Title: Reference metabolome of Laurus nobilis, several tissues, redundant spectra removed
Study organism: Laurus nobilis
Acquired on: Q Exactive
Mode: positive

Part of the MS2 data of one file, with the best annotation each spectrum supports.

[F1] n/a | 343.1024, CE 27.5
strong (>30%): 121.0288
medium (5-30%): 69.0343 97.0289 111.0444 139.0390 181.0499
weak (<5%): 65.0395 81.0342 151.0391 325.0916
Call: Peaks explained: 139.0390 C7H7O3+, 121.0288 C7H5O2+, 97.0289 C5H5O2+, 69.0343 C4H5O+. Ion C15H19O9+, likely [M+H]+ of C15H18O9; structure open.

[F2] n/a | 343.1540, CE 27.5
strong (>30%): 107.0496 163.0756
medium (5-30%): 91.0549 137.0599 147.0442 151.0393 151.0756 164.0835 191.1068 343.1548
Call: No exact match. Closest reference: 4-[(1S,2S)-1-hydroxy-2-[2-methoxy-4-[(E)-prop-1-enyl]phenoxy]propyl]-2-methoxyphenol, CC=Cc1ccc(OC(C)C(O)c2ccc(O)c(OC)c2)c(OC)c1 ([M+H-H2O]+ 327.1591), shifted by +15.9949 (+O). That gives C20H23O5+. The scaffold is a hypothesis.

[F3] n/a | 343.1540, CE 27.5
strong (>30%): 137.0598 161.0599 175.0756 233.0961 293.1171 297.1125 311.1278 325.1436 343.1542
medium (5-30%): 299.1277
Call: Ion formula C20H23O5+; adduct and structure open.

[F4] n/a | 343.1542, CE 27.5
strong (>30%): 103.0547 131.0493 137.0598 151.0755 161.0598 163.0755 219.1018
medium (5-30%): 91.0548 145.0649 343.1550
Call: Main product ions: 161.0598 C10H9O2+, 137.0598 C8H9O2+. Ion formula C20H23O5+; adduct and structure open.

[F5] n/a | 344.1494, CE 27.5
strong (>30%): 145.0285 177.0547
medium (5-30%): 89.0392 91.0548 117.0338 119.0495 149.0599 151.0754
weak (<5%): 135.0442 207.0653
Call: Level 2: n-feruloyl-3-methoxytyramine | C19H21NO5 | [M+H]+ | COc1cc(C=CC(O)=NCCc2ccc(O)c(OC)c2)ccc1O. (Phenylpropanoids and polyketides / Cinnamic acids and derivatives)

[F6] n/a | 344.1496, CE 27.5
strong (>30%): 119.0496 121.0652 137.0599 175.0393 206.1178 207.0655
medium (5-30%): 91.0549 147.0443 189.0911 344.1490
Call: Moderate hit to N-trans-Sinapoyltyramine, O(C)c1cc(C=CC(=O)NCCc2ccc(O)cc2)cc(OC)c1O; C19H21NO5 as [M+H]+. The formula is firmer than the structure. Belongs to Phenylpropanoids and polyketides / Cinnamic acids and derivatives.

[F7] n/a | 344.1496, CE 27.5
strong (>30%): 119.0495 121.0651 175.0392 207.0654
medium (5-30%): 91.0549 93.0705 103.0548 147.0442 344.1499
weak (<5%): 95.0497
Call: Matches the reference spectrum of N-trans-Sinapoyltyramine. Formula C19H21NO5, ion [M+H]+, structure COc1cc(C=CC(=O)NCCc2ccc(O)cc2)cc(OC)c1O. Class: Cinnamic acids and derivatives.

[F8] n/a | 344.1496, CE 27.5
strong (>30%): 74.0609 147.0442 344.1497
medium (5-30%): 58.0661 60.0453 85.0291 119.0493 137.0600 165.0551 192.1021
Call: Fragment formulas: 147.0442 C9H7O2+, 74.0609 C3H8NO+, 60.0453 C2H6NO+. Ion formula C19H22NO5+; adduct and structure open.

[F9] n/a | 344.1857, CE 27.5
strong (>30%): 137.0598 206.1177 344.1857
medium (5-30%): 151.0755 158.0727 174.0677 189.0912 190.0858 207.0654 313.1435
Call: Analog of Laudanosine (COc1ccc(CC2c3cc(OC)c(OC)cc3CCN2C)cc1OC); mass difference -14.0157, -CH2. So [M+H]+ of C20H25NO4. Probably one CH2 fewer (demethylated form or lower homolog); the site is not known. The formula is firmer than the structure.

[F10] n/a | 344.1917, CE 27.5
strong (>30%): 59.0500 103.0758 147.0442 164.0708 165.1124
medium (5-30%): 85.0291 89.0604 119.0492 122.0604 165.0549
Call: Main product ions: 165.1124 C7H17O4+, 103.0758 C5H11O2+, 59.0500 C3H7O+. Ion formula C13H30NO9+; adduct and structure open. Likely class: Organooxygen compounds.

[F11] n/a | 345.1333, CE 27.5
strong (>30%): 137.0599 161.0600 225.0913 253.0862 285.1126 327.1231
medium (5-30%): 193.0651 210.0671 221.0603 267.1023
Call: Ion C19H21O6+, likely [M+H]+ of C19H20O6; structure open.

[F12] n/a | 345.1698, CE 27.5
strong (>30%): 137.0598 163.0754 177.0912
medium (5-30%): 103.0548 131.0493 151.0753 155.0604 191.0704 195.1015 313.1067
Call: Ion formula C20H25O5+; adduct and structure open.

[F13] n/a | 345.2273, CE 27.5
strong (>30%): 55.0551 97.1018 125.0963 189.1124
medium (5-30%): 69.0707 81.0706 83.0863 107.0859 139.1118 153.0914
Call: Fragments: 189.1124 C9H17O4+, 125.0963 C8H13O+, 97.1018 C7H13+. Ion C18H33O6+, likely [M+H]+ of C18H32O6; structure open.
Possible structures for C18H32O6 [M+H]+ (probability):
  10% O=C(O)CCCCCCCCOC(=O)CCCCCCCC(=O)O (in silico)
  3% CCCCCCC(CC(=O)O)OC(=O)CCCCCCCC(=O)O (in silico)
  87% something else

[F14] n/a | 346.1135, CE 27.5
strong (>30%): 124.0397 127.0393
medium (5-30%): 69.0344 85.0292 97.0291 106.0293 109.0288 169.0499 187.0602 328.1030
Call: Ion C14H20NO9+, likely [M+H]+ of C14H19NO9; structure open.

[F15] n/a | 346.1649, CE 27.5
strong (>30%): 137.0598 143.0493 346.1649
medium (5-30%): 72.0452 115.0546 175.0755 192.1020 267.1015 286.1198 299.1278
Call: Ion C19H24NO5+, likely [M+H]+ of C19H23NO5; structure open. Likely class: Isoquinolines and derivatives.
Possible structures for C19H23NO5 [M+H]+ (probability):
  17% Reticuline N-oxide, COc1ccc(CC2c3cc(O)c(OC)cc3CC[N+]2(C)[O-])cc1O
  3% COc1cc(CC2c3cc(O)c(OC)cc3CC[N+]2(C)[O-])ccc1O (in silico)
  80% something else

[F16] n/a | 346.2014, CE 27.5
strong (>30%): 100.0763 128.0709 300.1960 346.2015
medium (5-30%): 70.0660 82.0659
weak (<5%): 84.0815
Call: Ion formula C20H28NO4+; adduct and structure open. Likely class: Prenol lipids.

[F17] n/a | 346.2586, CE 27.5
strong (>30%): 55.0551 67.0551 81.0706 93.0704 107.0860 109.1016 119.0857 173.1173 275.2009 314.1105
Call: Assigned ions: 173.1173 C9H17O3+, 81.0706 C6H9+, 67.0551 C5H7+. Ion C18H36NO5+, likely [M+NH4]+ of C18H32O5; structure open. Likely class: Fatty Acyls.

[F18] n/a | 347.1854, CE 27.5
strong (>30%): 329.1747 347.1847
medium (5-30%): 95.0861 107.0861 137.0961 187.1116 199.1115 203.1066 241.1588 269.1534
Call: Ion formula C20H27O5+; adduct and structure open.
Possible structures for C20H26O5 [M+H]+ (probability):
  7% CC1=C2CC3(C)OC(C)(C4CC(=O)C(C(C)C)(CC3=O)O4)C2CC1=O
  6% C=C1OC2C=C(C)C3=CC(=O)C(C)(CC4OC(O)(C(C)C)C1(C)C24)O3
  87% something else

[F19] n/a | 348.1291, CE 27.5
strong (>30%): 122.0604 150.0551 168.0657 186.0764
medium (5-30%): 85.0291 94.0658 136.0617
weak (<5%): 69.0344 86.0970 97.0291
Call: Ion formula C14H22NO9+; adduct and structure open.

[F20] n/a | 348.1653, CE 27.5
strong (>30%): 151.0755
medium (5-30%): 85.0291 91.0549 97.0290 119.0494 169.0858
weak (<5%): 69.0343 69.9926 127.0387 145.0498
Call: Diagnostic: 91.0549 benzyl/tropylium. Level 3: C15H22O8 | [M+NH4]+ | Homovanillyl alcohol 4-O-glucoside or isomer | COc1cc(CCO)ccc1OC1OC(CO)C(O)C(O)C1O. Class: Organic oxygen compounds / Organooxygen compounds.

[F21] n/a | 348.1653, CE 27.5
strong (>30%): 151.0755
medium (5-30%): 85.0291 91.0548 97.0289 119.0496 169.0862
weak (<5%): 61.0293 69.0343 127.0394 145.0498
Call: Fragment formulas: 151.0755 C9H11O2+, 91.0548 C7H7+, 85.0291 C4H5O2+. Level 3: C15H22O8 | [M+NH4]+ | Homovanillyl alcohol 4-O-glucoside or isomer | O(c1ccc(CCO)cc1OC)C1OC(CO)C(O)C(O)C1O. Belongs to Organic oxygen compounds > Organooxygen compounds.

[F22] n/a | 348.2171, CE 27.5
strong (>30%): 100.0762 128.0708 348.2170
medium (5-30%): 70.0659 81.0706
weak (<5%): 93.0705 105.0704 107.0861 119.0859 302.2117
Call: Ion C20H30NO4+, likely [M+H]+ of C20H29NO4; structure open. Likely class: Prenol lipids.
Possible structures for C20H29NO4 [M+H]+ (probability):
  29% C=C1CCCC2(C)CC3OC(=O)C(CN4CCCC4C(=O)O)C3CC12
  22% CC1=CC2OC(=O)C(CN3CCCC3C(=O)O)C2CCC(C)=CCC1
  49% something else

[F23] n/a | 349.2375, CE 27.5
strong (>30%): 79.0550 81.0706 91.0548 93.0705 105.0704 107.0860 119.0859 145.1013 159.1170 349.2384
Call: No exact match. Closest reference: 3-HYDROXY-4-(SUCCIN-2-YL)-CARYOLANE delta-LACTONE, CC12CCC3C(CC3(C)C)C3(C1)OC(=O)CC(C(=O)O)C3CC2 ([M+H]+ 321.2060), shifted by +28.0313 (+C2H4). Likely C21H32O4, observed as [M+H]+. The link is tentative.

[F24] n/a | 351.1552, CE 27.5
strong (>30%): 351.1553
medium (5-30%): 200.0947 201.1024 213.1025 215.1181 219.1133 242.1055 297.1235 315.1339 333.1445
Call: Ion C17H23N2O6+, likely [M+H]+ of C17H22N2O6; structure open.

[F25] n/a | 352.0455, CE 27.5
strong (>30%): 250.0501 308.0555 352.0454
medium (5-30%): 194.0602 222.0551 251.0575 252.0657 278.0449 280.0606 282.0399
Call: Level 3: related to the [M+H-H2O]+ ion of Aristolochic acid B, O=C(O)c1cc2c(c3c1c([N+](=O)[O-])cc1ccccc13)OCO2, with +C2H2O2 (+58.0055 Da). That gives C18H10NO7+. The formula is firmer than the structure.

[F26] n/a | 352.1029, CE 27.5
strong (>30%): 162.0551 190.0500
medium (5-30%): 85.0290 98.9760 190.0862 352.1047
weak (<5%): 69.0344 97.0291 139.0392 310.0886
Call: Peaks explained: 190.0862 C11H12NO2+, 190.0500 C10H8NO3+, 162.0551 C9H8NO2+, 85.0290 C4H5O2+. Ion formula C16H18NO8+; adduct and structure open.

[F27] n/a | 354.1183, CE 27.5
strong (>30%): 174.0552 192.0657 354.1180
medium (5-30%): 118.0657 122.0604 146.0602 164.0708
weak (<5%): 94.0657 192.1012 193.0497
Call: Peaks explained: 192.0657 C10H10NO3+, 174.0552 C10H8NO2+, 164.0708 C9H10NO2+, 146.0602 C9H8NO+. Ion formula C16H20NO8+; adduct and structure open.

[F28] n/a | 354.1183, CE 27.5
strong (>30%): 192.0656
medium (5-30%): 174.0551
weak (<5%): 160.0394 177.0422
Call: Fragment formulas: 192.0656 C10H10NO3+, 174.0551 C10H8NO2+. Ion formula C16H20NO8+; adduct and structure open.

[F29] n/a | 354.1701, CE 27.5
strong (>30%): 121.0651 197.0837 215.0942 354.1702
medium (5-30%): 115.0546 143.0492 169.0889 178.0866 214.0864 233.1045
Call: Ion formula C21H24NO4+; adduct and structure open.

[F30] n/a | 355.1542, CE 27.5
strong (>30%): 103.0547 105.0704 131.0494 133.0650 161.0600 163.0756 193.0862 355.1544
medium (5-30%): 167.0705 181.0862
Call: Main product ions: 193.0862 C11H13O3+, 163.0756 C10H11O2+, 131.0494 C9H7O+. Ion formula C21H23O5+; adduct and structure open.
